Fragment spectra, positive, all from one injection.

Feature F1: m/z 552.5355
264.2694 999 C18H34N+
492.5508 247
252.2685 211 C17H34N+
282.2792 193 C18H36NO+
265.2723 190
550.6260 173
494.5662 153
250.2518 149 C17H32N+
278.2867 119
493.5532 104
550.5554 100
253.2684 92
533.5451 88
270.2802 83 C17H36NO+
534.5533 82
296.3335 76
268.2587 58
121.1037 58
532.5424 50
279.2870 45
310.3077 45
535.5731 43
Identity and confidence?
ceramide; Cer 18:1;O2/17:0; C35H69NO3; [M+H]+. Double-bond positions are not determined. Observed at 11.5 min.

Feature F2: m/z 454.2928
313.2724 999 C19H37O3+
282.2774 236 C18H36NO+
314.2772 195
98.9867 122
283.2845 100
95.0868 87
124.0168 78
155.0116 76
240.2364 71
239.2306 69
111.1178 62
355.2238 60 C16H36O6P+ (C5H9NO lost)
174.9673 56
196.1797 55
319.1513 52
162.0299 52
242.0557 52
269.8228 52
408.1765 50
221.2200 49
384.9357 48
165.0881 47
What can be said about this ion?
Level 3: LPE 16:0 | C21H44NO7P | [M+H]+. Observed at 6.2 min.

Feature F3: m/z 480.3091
339.2902 999 C21H39O3+
340.2954 315
140.1454 203
308.2949 201 C20H38NO+
322.3056 171
97.1062 165
461.2158 150
298.9909 138
337.2754 138 C21H37O3+
126.0829 136
193.1100 136 C11H15NO2+•
171.1160 132 C13H15+
440.9153 124
138.0309 120 C3H9NO3P+
173.0246 120
437.1841 120
129.0892 114
341.2911 114
434.3743 114
119.0852 112 C9H11+
233.1463 112
122.1062 110
Best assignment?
[M+H]+ of LPE 18:1, C23H46NO7P (rule-based lipid annotation). Observed at 6.1 min.

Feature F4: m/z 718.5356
577.5165 999 C37H69O4+
578.5181 607
575.5020 531 C37H67O4+
184.0734 241 C5H15NO4P+
579.5212 183
313.2730 176 C19H37O3+
511.5631 176
522.5973 154 C36H76N+
715.5693 153
265.2502 146
547.5202 129 C33H72O3P+
103.0450 124
185.0795 119
576.5089 119 C33H71NO4P+
208.1560 117
605.5564 116
210.1539 109
716.5854 109
149.1326 104 C11H17+
258.1579 99
213.1122 97 C11H17O4+
237.2216 96 C16H29O+
Which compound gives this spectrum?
Ion formula C39H77NO8P+; adduct and structure open. Likely class: Glycerophospholipids. Observed at 13.0 min.

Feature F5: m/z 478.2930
339.2869 999 C21H39O3+
337.2704 695
109.1049 257
95.0890 250
419.1768 219
433.2338 208 C21H38O7P+ (C2H7N lost)
337.3392 206
338.2725 199
314.2732 194
135.1168 188 C10H15+
163.9891 188
175.0437 179
340.2943 174
308.2921 156
341.3418 156 C22H45O2+
415.2210 156
137.1428 148
357.1994 148
107.0892 145
140.1429 145 C9H18N+
125.0959 141 C8H13O+
139.1469 141 C10H19+
What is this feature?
Fragments are those of a lysophosphatidylethanolamine. Mass fits LPE 18:2, C23H44NO7P, as [M+H]+. Observed at 6.0 min.

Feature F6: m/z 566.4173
425.3991 999 C27H53O3+
426.4013 672
216.0630 300 C5H15NO6P+
394.4034 267 C26H52NO+
284.2962 236 C18H38NO+
173.0254 218
174.1560 179
133.1106 173
427.3889 164
507.3470 154 C26H52O7P+ (C3H9N lost)
148.9557 152
130.1165 150
258.1136 148
300.2949 146
563.1235 138
277.2625 136
109.1043 130
387.3773 130
154.9289 127
114.0847 125
187.1461 125
345.2682 125
Best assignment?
LPE 24:0, C29H60NO7P, [M+H]+; lysophosphatidylethanolamine by its class-specific fragments. Observed at 9.2 min.

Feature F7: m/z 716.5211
575.5023 999 C37H67O4+
577.5183 780 C37H69O4+
578.5198 592
576.5083 356
184.0739 296 C5H15NO4P+
579.5187 181
313.2737 164 C19H37O3+
263.2349 122 C18H31O+
713.5644 122
339.2817 118
714.6082 113
713.4928 108
319.2612 105 C21H35O2+
313.3153 99
576.0927 93
209.1063 89
337.2732 88 C21H37O3+
125.1003 84
179.0544 84
320.2743 82
575.6968 82
135.1154 80
Annotation?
Ion formula C39H75NO8P+; adduct and structure open. Likely class: Glycerophospholipids. Observed at 10.7 min.

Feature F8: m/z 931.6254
466.3192 999 C29H42N2O3+•
430.2957 781 C26H40NO4+
448.3047 742 C26H42NO5+
412.2868 431
431.2982 290
467.3191 271 C23H47O9+
449.3071 211
337.2522 152 C24H33O+
413.2843 146
430.3616 106 C32H46+•
468.3222 106
255.9971 92
437.1912 91
497.4999 89
257.1274 86 C15H17N2O2+
432.3120 85 C26H42NO4+
682.2264 85
138.8376 84
434.3033 84 C29H40NO2+
205.8795 81
698.2269 81
429.9585 78
What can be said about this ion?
Ion formula C52H87N2O12+; adduct and structure open. Likely class: Steroids and steroid derivatives. Observed at 4.7 min.

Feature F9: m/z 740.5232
184.0723 999 C5H15NO4P+
599.5053 851 C39H67O4+
313.2735 515 C19H37O3+
361.2726 402 C23H37O3+
600.5104 312
314.2742 295
185.0753 207
308.3008 172
601.5131 164
95.0875 131
362.2795 119 C19H41NO3P+
315.2819 116
119.1024 111
213.1789 111
267.2885 111
203.1828 110
341.2023 110
287.1223 105
118.0742 102
138.0518 101
270.2311 99
604.4755 99
Identity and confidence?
Ion formula C41H75NO8P+; adduct and structure open. Likely class: Glycerophospholipids. Observed at 9.1 min.

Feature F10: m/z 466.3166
337.2520 999 C24H33O+
412.2825 722 C26H38NO3+ (3 H2O lost)
319.2419 398 C24H31+
213.1628 348 C16H21+
227.1431 332 C16H19O+
199.1460 330
338.2500 268
211.1460 262
413.2857 239
295.2362 220
175.1175 205
209.1327 205 C16H17+
227.1779 193 C17H23+
147.1163 164 C11H15+
242.2040 161 C18H26+•
158.0805 152 C7H12NO3+
121.1033 140
186.1375 137
237.1652 137
161.1332 135 C12H17+
223.1492 133 C17H19+
226.1786 132 C13H24NO2+
What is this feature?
glycocholic acid, CC(CCC(=O)NCC(=O)O)C1CCC2C3C(O)CC4CC(O)CCC4(C)C3CC(O)C12C or a close isomer (C26H43NO6, [M+H]+). Likely class: Steroids and steroid derivatives. Observed at 4.6 min.
Structure candidates for C26H43NO6 [M+H]+, most likely first: glycocholic acid, CC(CCC(=O)NCC(=O)O)C1CCC2C3C(O)CC4CC(O)CCC4(C)C3CC(O)C12C, p=0.44 | CC(CCC(=O)NCC(=O)O)C1CCC2C3(O)CCC4CC(O)CCC4(C)C3CC(O)C12C, p=0.11 | CC(CCC(=O)NCC(=O)O)C1CCC2C3CC(O)C4CC(O)CCC4(C)C3CC(O)C12C, p=0.04 | glycohyocholic acid, CC(CCC(=O)NCC(=O)O)C1CCC2C3C(O)C(O)C4CC(O)CCC4(C)C3CCC12C, p=0.03 | not listed, p=0.38

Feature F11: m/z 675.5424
184.0746 999 C12H10NO+
321.2324 221
170.1008 186
553.8275 167
144.0764 163
395.2754 163
184.1010 146
367.1941 137
169.1068 135
498.2502 133
361.1817 131
297.2440 126
352.2991 126
346.1663 122
378.3966 122
125.0005 120 C2H6O4P+
303.3048 120 C22H39+
370.2476 120
547.1816 120
104.1052 116
450.0950 116
296.3297 114 C20H42N+
Identity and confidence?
sphingomyelin; SM 32:1;O2; C37H75N2O6P; [M+H]+. Observed at 6.1 min.

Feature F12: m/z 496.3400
184.0744 999 C12H10NO+
185.0803 151
239.2389 119
313.2776 113 C22H35N+•
124.9998 57 C2H6O4P+
228.2794 57
209.0606 53
249.1959 51
147.0525 50
195.1294 49
315.0280 47
226.1282 46
171.8630 45
367.3846 45
353.1950 43
364.2670 43
269.0693 43
311.2643 43
131.1434 42 C8H19O+
279.2088 42 C14H32O3P+
354.1707 42
326.2609 41
Annotation?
Ion formula C24H51NO7P+; adduct and structure open. Likely class: Glycerophospholipids. Observed at 6.1 min.

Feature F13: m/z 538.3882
397.3680 999 C25H49O3+
398.3708 253
366.3712 160 C24H48NO+
104.1082 118
184.0777 111
216.0640 96
341.3428 80 C22H45O2+
109.1019 74 C8H13+
264.2640 64
282.3169 60 C19H40N+
155.0126 54
173.0256 49
123.1174 49 C9H15+
399.3748 49
287.3214 48
149.0237 47 C8H5O3+
111.1182 42
153.1281 41 C10H17O+
422.3577 41
313.2068 40
249.2682 39
126.1365 38
What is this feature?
Ion formula C27H57NO7P+; adduct and structure open. Likely class: Glycerophospholipids. Observed at 8.1 min.

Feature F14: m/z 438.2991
266.2844 999 C18H36N+
284.2974 273
267.2867 258
242.2847 110 C16H36N+
321.2250 110
268.2935 100
134.9769 89
215.1920 87
136.9284 86
148.9628 86 C3H2O5P+
126.9122 84
113.9891 80
184.0723 80 C5H15NO4P+
357.2033 80
98.9865 78
284.3284 77
104.1092 76
125.0026 75
342.2724 75
119.1003 72
167.1119 72
314.7280 71
What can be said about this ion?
Ion formula C21H45NO6P+; adduct and structure open. Observed at 6.4 min.

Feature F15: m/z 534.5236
264.2668 999 C18H34N+
286.3085 285 C18H40NO+
532.5460 192
258.2730 138
520.5800 135
252.2722 131
282.2741 128
278.2846 112 C19H36N+
270.2791 103 C17H36NO+
270.3127 103
478.5421 93
265.2702 91
266.2872 91
450.3517 87
530.1035 87
179.1089 86
242.2598 86
532.4783 86
111.1148 84
261.1239 84
506.5319 84 C34H68NO+ (CO lost)
123.1163 83 C9H15+
Which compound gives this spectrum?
[M+H-H2O]+ of Cer 18:1;O2/17:0, C35H69NO3 (rule-based lipid annotation). Observed at 11.6 min.

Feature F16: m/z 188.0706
115.0542 999 C9H7+ (C2H3NO2 lost)
143.0699 182
142.0673 172
116.0530 115
148.0448 103
154.0739 103
147.0789 101
117.0577 89
170.0578 83
114.0337 80
128.9857 80
141.0518 80
171.0638 80
145.0873 77
180.0893 72
172.9565 69
88.8661 66
144.0834 64
105.0666 55
143.9856 55
160.0423 51
88.9055 40
Identity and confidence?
Ion formula C11H10NO2+; adduct and structure open. Observed at 4.4 min.

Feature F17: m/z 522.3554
184.0739 999 C5H15NO4P+
104.1074 243 C5H14NO+
339.2900 109 C21H39O3+
185.0784 85
125.0007 62 C2H6O4P+
307.2266 55
105.1111 48
155.0097 45 C3H8O5P+
445.2707 45 C23H42O6P+ (C3H11NO lost)
504.3439 43 C26H51NO6P+ (H2O lost)
463.2107 38
242.2831 37
522.3549 37 precursor
120.0653 32
97.0649 30
302.1332 30
386.7002 30
121.0977 29
162.0526 29
257.9567 29
504.3018 29
181.0320 27
Best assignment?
Fragments are those of a lysophosphatidylcholine. Mass fits LPC 18:1, C26H52NO7P, as [M+H]+. Double-bond position and branching are not determined. Observed at 6.3 min.

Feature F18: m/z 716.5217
575.5043 999 C37H67O4+
577.5191 817 C37H69O4+
184.0736 417 C5H15NO4P+
576.5065 344
578.5210 333
497.2777 279
466.5368 131 C32H68N+
306.2824 126
185.0798 116
243.1366 99
239.2339 95
337.2814 95
338.2805 89 C17H41NO3P+
308.2957 81 C20H38NO+
713.6165 81
339.2862 79
263.2368 69 C18H31O+
498.2772 68
265.2480 65
163.1476 62 C12H19+
713.5136 62
417.2662 61
Identity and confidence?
Ion formula C39H75NO8P+; adduct and structure open. Likely class: Glycerophospholipids. Observed at 10.2 min.

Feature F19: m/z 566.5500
264.2682 999 C18H34N+
265.2726 173
282.2789 168 C18H36NO+
252.2690 100 C17H34N+
284.2917 50
236.2361 43 C16H30N+
283.2828 42
253.2708 40
292.2964 31
266.2699 28
Annotation?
Cer 18:1;O2/18:0, C36H71NO3, [M+H]+; ceramide by its class-specific fragments. Double-bond positions are not determined. Observed at 12.2 min.

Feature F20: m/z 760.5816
184.0740 999 C5H15NO4P+
437.1952 273
438.1980 155
508.1656 111
453.1693 92
401.1664 91
184.1242 85
343.2427 83 C26H31+
349.2419 79
185.0782 78
202.0102 78 C3H9NO7P+
617.5098 78 C39H69O5+
348.3176 77
136.0828 76
153.1179 76
583.2757 76
104.1049 74
299.1896 74
139.0858 72
369.1881 72
303.1566 70 C11H28O7P+
375.1432 70
Annotation?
PC 34:1, C42H82NO8P, [M+H]+; phosphatidylcholine by its class-specific fragments. Only the total of carbons and double bonds is known. Observed at 5.9 min.

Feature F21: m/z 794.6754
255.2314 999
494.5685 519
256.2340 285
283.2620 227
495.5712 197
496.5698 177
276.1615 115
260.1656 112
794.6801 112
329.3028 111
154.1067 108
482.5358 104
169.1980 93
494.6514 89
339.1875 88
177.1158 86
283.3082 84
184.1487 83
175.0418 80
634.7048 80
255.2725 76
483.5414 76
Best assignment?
Unknown. Observed at 11.5 min.

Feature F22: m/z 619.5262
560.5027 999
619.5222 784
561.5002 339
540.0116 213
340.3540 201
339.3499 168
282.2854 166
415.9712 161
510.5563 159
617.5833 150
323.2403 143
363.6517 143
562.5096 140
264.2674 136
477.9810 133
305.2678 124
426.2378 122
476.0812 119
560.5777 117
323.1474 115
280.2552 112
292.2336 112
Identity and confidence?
Not annotated. Observed at 11.1 min.

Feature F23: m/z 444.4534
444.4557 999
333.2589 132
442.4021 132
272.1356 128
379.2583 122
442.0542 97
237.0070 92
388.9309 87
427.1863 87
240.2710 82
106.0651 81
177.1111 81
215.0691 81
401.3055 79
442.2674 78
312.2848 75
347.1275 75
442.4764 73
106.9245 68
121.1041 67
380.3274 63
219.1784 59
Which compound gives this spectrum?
Not annotated. Observed at 12.0 min.

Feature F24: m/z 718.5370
575.5026 999 C37H67O4+
577.5179 941 C37H69O4+
466.5310 527 C32H68N+
184.0759 514 C12H10NO+
576.5044 511
578.5223 417
239.2414 210
247.2542 163
467.5416 160
282.2794 129 C18H36NO+
240.2367 127
205.1132 109
216.1291 109
606.5325 107
265.2569 105
454.2894 104 C21H45NO7P+
337.2719 98 C21H37O3+
119.0882 92
716.6210 92
309.3000 88
147.1200 86
339.2836 86
Best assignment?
Ion formula C39H77NO8P+; adduct and structure open. Observed at 10.5 min.

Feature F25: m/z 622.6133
264.2697 999 C18H34N+
265.2716 261
184.0708 202
340.3549 161 C22H46NO+
252.2696 137 C17H34N+
282.2804 135 C18H36NO+
339.2662 121
104.1050 105
215.0461 99
481.4344 99
165.1288 97
133.0852 95
205.1613 91
87.0337 87
321.2034 87
338.2857 87
509.1909 87
106.0468 85
248.2019 84 C16H26NO+
209.1638 82
360.3128 82
94.1130 81
What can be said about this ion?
[M+H]+ of Cer 18:1;O2/22:0, C40H79NO3 (rule-based lipid annotation). Double-bond positions are not determined. Observed at 9.3 min.

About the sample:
Organism listed for the study: Pseudomonas aeruginosa group
Mass spectrometer: maXis
Material: sputum culture in artificial CF medium
Health: cystic fibrosis
Setting: pH 6
Dataset: WinCF pH Experiments
Keywords: cystic fibrosis
Repository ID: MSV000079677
